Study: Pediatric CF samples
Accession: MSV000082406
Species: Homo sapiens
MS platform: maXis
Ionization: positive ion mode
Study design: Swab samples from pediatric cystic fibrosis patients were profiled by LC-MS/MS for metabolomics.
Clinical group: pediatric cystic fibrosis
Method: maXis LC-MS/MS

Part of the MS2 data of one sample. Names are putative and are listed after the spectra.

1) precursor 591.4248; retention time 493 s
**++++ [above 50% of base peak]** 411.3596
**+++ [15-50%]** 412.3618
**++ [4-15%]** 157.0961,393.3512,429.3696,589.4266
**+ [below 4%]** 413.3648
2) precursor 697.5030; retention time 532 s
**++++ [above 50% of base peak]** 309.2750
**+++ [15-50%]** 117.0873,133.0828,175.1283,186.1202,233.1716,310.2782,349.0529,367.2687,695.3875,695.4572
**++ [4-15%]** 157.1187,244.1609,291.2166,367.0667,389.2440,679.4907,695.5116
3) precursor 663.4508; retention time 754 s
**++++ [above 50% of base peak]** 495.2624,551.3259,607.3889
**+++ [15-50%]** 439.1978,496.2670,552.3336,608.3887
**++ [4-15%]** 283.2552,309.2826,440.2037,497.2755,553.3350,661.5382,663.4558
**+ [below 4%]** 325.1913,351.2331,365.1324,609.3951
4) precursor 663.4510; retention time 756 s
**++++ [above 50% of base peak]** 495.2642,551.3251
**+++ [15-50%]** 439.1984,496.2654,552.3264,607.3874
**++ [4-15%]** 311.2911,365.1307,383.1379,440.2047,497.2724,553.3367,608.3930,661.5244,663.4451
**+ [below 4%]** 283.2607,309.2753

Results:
1 (591.4248): Likely formula C35H58O7 ([M+H]+, ion C35H59O7+).
Candidates for C35H58O7 [M+H]+, with the chance of each: CCC(CCC(C)C1CCC2C3C(=O)C=C4CC(OC5OC(CO)C(O)C(O)C5O)CCC4(C)C3CCC12C)C(C)C: 0.47; something else: 0.53
2 (697.5030): Formula only (level 4): C37H61FN10O2, [M+H]+.
3 (663.4508): The ion is C42H64O4P+. Likely class: Organic phosphoric acids and derivatives.
4 (663.4510): [M+H]+, C42H63O4P, CC(C)(C)c1ccc(OP(=O)(Oc2ccc(C(C)(C)C)cc2C(C)(C)C)Oc2ccc(C(C)(C)C)cc2C(C)(C)C)c(C(C)(C)C)c1, Tris(2,4-di-tert-butylphenyl)phosphate [level 2] Stereochemistry is not determined.
